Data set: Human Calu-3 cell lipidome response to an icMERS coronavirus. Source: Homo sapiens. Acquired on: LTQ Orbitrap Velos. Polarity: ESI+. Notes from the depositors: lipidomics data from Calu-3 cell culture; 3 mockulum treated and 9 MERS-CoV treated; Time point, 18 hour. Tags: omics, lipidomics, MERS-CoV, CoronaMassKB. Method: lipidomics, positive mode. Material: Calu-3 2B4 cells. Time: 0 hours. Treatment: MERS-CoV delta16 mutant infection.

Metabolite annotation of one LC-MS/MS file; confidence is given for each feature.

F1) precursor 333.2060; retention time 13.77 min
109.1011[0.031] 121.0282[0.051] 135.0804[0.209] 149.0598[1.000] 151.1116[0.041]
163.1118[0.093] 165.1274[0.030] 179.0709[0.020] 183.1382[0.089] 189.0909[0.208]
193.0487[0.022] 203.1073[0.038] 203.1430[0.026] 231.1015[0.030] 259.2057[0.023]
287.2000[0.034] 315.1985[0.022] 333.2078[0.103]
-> The ion is C20H29O4+.

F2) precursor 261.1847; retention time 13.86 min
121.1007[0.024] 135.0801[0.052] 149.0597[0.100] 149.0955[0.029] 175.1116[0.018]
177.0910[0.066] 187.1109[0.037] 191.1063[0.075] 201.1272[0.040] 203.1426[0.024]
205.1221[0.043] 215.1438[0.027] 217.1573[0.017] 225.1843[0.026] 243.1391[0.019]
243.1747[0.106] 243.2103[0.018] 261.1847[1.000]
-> C17H25O2+; most likely C17H24O2 as [M+H]+. No structure assigned.

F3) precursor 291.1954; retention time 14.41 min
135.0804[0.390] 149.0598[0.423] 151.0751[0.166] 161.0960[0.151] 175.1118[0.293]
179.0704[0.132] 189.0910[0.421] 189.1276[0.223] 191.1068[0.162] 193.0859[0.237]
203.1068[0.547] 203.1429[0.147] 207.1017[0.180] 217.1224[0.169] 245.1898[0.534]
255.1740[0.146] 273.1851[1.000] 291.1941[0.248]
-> The ion is C18H27O3+.

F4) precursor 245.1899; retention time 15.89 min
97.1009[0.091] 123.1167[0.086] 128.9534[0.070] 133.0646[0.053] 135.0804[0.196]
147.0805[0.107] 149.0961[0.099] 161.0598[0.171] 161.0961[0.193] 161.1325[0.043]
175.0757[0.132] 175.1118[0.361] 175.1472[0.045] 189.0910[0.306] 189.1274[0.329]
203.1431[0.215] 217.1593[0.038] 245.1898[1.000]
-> The ion is C17H25O+.

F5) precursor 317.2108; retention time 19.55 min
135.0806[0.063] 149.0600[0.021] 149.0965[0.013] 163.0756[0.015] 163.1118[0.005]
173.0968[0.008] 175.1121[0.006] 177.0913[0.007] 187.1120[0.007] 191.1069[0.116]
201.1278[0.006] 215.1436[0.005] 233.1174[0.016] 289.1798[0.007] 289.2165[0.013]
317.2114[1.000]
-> The ion is C20H29O3+.

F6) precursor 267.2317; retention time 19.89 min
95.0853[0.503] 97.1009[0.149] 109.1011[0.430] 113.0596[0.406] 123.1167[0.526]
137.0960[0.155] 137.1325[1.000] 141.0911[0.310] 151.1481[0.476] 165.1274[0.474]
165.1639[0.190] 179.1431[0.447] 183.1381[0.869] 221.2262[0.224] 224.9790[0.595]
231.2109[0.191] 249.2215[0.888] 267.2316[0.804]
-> C17H31O2+; most likely C17H30O2 as [M+H]+. No structure assigned.
Ranked candidates for C17H30O2 [M+H]+: 4-dodecyl-2-methyl-2H-furan-5-one, CCCCCCCCCCCCC1=CC(C)OC1=O 0.22; Capensifuranone, CCCC(C)CC(C)CC(C)C1OC(=O)C(C)=C1C 0.07; 2-heptyl-4-hexyl-2H-furan-5-one, CCCCCCCC1C=C(CCCCCC)C(=O)O1 0.06; other 0.65

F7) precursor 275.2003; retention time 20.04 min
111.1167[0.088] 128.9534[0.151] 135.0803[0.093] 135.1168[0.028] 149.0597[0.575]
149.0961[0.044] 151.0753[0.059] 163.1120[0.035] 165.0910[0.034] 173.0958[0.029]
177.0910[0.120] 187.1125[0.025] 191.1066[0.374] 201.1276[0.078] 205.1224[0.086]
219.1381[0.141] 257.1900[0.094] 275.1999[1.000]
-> The ion is C18H27O2+.

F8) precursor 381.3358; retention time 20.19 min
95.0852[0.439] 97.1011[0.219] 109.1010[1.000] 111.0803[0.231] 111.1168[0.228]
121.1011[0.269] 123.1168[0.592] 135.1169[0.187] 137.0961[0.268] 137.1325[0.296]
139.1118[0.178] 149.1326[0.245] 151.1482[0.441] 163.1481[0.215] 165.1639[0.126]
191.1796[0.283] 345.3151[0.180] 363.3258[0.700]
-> C24H45O3+; most likely C24H44O3 as [M+H]+. No structure assigned.

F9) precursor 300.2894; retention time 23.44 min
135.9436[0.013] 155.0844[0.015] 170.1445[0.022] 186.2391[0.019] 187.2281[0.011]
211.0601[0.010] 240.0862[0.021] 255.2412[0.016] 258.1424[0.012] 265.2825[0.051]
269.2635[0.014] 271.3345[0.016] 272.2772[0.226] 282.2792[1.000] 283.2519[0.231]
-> The ion is C18H38NO2+.

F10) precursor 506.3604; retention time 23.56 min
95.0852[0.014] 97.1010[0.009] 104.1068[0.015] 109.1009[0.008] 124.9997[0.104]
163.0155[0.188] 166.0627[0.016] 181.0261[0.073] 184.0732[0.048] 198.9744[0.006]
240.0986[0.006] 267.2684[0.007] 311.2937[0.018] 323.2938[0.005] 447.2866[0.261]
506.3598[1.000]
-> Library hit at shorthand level: LPC O-18:2 | C26H52NO6P | [M+H]+. Class: ether lysophosphatidylcholine.

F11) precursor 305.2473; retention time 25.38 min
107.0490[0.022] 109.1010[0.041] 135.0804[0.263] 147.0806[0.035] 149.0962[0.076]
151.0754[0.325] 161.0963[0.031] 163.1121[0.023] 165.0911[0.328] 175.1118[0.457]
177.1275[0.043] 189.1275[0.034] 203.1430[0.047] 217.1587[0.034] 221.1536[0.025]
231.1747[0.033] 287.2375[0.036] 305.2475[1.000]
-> The ion is C20H33O2+.

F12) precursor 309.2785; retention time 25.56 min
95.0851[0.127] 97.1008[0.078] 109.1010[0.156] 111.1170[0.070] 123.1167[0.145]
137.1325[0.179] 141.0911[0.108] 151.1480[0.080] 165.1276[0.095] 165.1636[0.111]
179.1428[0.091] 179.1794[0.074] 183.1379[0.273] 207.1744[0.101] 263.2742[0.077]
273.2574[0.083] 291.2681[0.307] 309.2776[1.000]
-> The ion is C20H37O2+.

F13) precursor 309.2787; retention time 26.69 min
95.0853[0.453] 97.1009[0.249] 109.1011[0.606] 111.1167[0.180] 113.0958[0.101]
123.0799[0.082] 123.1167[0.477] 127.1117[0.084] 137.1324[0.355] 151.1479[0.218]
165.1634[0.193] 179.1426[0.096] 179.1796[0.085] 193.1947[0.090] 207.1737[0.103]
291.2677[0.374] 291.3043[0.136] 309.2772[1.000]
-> The ion is C20H37O2+.

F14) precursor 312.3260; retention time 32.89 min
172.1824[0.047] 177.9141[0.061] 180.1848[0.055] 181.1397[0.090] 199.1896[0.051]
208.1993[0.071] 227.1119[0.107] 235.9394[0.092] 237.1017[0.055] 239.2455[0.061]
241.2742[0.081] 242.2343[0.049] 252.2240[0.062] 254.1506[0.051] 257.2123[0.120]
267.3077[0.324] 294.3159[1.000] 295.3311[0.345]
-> The ion is C20H42NO+.

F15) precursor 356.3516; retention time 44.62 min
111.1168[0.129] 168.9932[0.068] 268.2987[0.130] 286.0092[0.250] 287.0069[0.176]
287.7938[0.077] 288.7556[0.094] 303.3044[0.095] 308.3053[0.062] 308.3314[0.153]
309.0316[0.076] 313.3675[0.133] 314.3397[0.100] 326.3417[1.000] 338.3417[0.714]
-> The ion is C22H46NO2+.

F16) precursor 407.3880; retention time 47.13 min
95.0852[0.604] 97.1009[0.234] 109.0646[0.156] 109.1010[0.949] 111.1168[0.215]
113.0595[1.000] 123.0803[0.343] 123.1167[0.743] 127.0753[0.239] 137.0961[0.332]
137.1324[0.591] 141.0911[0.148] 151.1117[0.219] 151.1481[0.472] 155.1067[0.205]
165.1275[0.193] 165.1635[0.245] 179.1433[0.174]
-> The ion is C27H51O2+.

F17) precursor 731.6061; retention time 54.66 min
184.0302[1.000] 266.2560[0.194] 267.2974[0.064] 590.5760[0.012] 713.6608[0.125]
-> The ion is C41H84N2O6P+.

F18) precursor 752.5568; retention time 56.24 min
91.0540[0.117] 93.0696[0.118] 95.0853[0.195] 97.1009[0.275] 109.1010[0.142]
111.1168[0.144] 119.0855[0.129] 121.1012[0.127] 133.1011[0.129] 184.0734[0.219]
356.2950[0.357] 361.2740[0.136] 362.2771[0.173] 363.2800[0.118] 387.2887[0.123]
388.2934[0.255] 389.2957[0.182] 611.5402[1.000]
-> The ion is C43H79NO7P+. Likely class: Glycerophospholipids.

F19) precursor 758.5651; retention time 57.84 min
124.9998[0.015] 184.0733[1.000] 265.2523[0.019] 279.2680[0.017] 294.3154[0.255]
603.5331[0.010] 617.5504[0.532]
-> The ion is best explained as C42H81NO8P+.

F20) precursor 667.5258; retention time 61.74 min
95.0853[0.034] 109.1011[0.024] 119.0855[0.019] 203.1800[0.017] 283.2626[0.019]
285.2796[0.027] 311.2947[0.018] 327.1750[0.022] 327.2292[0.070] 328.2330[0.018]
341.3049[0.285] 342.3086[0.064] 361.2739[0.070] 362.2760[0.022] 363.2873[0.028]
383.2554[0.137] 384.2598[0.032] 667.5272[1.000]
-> Ion formula probably C41H72NaO5+.

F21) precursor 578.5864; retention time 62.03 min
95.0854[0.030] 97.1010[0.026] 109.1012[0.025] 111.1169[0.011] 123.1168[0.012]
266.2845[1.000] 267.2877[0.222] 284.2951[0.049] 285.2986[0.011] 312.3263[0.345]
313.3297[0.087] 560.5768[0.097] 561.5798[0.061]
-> C38H76NO2+; most likely C38H75NO2 as [M+H]+. No structure assigned.
Ranked candidates for C38H75NO2 [M+H]+: N-[(E,2S,3R)-3-hydroxyoctadec-4-en-2-yl]icosanamide, CCCCCCCCCCCCCC=CC(O)C(C)NC(=O)CCCCCCCCCCCCCCCCCCC 0.22; other 0.78

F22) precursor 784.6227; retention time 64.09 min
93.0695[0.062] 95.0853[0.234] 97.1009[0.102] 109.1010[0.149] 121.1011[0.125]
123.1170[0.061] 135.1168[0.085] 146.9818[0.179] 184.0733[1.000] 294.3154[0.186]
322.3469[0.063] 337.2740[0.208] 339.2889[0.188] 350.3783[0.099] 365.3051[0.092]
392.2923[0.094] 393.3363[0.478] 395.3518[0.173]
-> The ion is C45H87NO7P+. Likely class: Glycerophospholipids.

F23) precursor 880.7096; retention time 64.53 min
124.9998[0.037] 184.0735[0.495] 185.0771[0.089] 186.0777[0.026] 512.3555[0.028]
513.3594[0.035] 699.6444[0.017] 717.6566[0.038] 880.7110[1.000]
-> Level 3: PC O-44:4 | C52H98NO7P | [M+H]+.

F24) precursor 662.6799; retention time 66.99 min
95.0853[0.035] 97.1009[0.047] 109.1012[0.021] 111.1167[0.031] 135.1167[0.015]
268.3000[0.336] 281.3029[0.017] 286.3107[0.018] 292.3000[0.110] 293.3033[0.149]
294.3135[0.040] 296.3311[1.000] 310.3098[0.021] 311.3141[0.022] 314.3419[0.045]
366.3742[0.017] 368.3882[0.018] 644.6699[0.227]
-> The ion is C44H88NO2+.

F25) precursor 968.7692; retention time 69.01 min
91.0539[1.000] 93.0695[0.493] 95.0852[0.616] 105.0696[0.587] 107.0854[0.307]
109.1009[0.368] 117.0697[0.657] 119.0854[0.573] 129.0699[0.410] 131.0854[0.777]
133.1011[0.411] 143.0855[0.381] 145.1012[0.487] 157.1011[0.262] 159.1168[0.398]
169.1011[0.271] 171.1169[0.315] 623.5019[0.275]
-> Lipid TG 60:12 (C63H98O6, [M+NH4]+), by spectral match. Compound class: triacylglycerol.

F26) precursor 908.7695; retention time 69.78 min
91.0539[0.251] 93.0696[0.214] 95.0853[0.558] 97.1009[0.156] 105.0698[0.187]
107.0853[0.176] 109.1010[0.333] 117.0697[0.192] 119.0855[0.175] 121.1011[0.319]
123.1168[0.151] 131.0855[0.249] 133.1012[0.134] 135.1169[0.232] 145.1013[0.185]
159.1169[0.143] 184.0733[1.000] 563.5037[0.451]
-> Best formula C58H98O6 as [M+NH4]+; not identified further.

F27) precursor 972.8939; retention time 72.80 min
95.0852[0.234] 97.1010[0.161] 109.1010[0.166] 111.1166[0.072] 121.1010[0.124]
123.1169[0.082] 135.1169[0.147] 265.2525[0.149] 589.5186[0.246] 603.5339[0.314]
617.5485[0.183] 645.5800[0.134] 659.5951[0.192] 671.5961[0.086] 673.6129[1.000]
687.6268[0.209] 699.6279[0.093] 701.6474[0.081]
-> triacylglycerol; TG 59:3; C62H114O6; [M+NH4]+.

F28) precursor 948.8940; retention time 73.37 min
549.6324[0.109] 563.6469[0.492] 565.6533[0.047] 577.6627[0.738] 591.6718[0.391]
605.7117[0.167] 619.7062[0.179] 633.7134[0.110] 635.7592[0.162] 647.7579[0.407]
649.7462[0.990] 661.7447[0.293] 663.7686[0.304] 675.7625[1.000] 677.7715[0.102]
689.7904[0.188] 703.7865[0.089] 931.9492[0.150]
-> The ion is C60H118NO6+. Likely class: Glycerolipids.
